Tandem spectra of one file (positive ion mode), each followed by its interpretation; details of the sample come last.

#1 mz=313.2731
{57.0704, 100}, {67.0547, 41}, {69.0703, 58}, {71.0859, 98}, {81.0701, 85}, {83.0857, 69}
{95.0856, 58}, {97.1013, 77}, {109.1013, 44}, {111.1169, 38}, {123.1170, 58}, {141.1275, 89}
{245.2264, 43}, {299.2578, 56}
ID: Composition C19H37O3+; not identified further. Likely class: Fatty Acyls. Estimated probability 1.00. Observed at 8.1 min.

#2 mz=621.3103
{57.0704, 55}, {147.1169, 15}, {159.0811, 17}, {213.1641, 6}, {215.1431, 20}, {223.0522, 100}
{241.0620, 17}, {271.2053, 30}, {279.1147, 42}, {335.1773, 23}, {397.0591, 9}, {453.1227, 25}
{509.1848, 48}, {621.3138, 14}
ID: Composition C33H51O7P2+; not identified further. Estimated probability 0.98. Observed at 9.0 min.

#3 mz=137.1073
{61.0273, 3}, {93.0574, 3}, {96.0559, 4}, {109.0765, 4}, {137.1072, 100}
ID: Likely formula C8H12N2 ([M+H]+, ion C8H13N2+). Estimated probability 0.98. Observed at 9.1 min.
Possible structures (probability): 0.37 2-ethyl-3,5-dimethylpyrazine, CCc1ncc(C)nc1C as [M+H]+; 0.04 1-ethyl-N-methylpyridin-1-ium-3-amine, CC[n+]1cccc(NC)c1 as [M]+; 0.03 3-ethyl-6,7-dihydro-5H-pyrrolo[1,2-c]imidazole, CCc1ncc2n1CCC2 as [M+H]+; 0.56 other

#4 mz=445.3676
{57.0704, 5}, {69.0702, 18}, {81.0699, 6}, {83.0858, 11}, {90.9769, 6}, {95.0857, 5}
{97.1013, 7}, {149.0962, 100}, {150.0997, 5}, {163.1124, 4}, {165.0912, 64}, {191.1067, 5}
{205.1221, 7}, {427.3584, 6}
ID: Composition C29H49O3+; not identified further. Likely class: Prenol lipids. Estimated probability 1.00. Observed at 8.0 min.

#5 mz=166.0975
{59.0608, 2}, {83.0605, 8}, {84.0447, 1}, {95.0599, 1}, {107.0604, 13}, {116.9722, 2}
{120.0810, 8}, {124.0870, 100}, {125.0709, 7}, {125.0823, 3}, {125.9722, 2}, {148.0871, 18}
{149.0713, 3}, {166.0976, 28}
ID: Likely formula C8H11N3O ([M+H]+, ion C8H12N3O+). Estimated probability 0.84. Observed at 9.5 min.

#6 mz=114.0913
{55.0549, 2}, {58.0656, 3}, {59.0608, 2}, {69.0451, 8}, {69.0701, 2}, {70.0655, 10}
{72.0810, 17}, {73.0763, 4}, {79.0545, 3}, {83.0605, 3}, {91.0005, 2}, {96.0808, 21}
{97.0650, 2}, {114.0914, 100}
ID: Composition C6H12NO+; not identified further. Estimated probability 1.00. Observed at 9.3 min.

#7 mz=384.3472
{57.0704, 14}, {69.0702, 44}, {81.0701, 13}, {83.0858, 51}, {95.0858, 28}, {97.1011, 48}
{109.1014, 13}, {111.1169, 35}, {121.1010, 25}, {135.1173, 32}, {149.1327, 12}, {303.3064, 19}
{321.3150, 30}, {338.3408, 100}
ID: Likely formula C23H45NO3 ([M+H]+, ion C23H46NO3+). Estimated probability 0.96. Observed at 8.3 min.

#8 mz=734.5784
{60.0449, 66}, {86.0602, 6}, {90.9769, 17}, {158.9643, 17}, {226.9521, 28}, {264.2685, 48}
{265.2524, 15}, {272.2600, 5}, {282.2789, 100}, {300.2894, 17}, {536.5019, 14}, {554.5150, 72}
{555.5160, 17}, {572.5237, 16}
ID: Likely formula C40H79NO10 ([M+H]+, ion C40H80NO10+). Estimated probability 0.97. Observed at 9.2 min.

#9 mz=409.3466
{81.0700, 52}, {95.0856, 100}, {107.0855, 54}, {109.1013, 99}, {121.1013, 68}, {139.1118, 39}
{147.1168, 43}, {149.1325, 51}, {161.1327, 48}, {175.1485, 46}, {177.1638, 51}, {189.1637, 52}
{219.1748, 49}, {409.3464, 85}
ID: Composition C29H45O+; not identified further. Estimated probability 1.00. Observed at 8.0 min.

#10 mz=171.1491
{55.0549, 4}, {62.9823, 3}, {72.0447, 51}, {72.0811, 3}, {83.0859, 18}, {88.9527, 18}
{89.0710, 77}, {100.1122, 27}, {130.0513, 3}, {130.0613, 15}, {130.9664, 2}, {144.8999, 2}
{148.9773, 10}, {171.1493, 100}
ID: Likely formula C9H18N2O ([M+H]+, ion C9H19N2O+). Estimated probability 0.93. Observed at 7.9 min.

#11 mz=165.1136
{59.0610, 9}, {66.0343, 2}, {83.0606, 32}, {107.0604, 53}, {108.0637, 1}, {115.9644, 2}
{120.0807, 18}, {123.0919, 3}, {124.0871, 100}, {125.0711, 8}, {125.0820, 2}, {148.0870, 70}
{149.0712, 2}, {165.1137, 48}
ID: Composition C8H13N4+; not identified further. Estimated probability 1.00. Observed at 8.9 min.

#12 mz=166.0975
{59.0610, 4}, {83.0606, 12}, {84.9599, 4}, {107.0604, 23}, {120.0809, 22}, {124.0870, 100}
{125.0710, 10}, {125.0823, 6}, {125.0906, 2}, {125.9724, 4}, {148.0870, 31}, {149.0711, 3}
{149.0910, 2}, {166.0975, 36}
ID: Likely formula C8H11N3O ([M+H]+, ion C8H12N3O+). Estimated probability 0.96. Observed at 9.0 min.

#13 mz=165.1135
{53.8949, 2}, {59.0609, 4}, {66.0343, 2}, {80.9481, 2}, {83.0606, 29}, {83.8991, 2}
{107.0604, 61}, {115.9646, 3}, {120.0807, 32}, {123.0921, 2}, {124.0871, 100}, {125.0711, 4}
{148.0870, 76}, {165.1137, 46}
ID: Composition C8H13N4+; not identified further. Estimated probability 1.00. Observed at 8.4 min.

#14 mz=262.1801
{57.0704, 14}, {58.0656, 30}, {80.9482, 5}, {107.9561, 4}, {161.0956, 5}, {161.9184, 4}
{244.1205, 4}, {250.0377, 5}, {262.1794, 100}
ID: Composition C16H24NO2+; not identified further. Estimated probability 0.98. Observed at 8.8 min.

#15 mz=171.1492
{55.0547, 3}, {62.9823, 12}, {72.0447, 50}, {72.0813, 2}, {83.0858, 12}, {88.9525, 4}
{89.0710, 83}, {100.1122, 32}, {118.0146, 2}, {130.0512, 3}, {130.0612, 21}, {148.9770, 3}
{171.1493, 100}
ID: Likely formula C9H18N2O ([M+H]+, ion C9H19N2O+). Estimated probability 0.95. Observed at 8.4 min.

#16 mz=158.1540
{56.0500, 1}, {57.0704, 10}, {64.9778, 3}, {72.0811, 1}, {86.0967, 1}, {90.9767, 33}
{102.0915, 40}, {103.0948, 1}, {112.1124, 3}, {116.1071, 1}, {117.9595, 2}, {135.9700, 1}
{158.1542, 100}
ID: Likely formula C9H19NO ([M+H]+, ion C9H20NO+). Estimated probability 0.90. Observed at 8.5 min.

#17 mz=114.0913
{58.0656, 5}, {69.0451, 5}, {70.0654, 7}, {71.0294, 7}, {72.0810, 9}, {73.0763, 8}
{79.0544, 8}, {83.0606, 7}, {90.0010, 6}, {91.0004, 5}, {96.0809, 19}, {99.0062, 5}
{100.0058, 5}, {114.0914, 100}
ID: Composition C6H12NO+; not identified further. Estimated probability 1.00. Observed at 8.8 min.

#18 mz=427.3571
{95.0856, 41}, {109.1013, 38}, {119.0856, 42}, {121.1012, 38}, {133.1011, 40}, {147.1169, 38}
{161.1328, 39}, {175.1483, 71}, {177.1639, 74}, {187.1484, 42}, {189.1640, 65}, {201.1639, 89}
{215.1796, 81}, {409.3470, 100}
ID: Composition C29H47O2+; not identified further. Estimated probability 1.00. Observed at 8.0 min.

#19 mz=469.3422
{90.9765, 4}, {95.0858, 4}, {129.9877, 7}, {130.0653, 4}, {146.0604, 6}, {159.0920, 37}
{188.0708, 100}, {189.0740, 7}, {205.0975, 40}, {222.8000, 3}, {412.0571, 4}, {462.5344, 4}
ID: Likely formula C29H44N2O3 ([M+H]+, ion C29H45N2O3+). Estimated probability 0.98. Observed at 8.1 min.
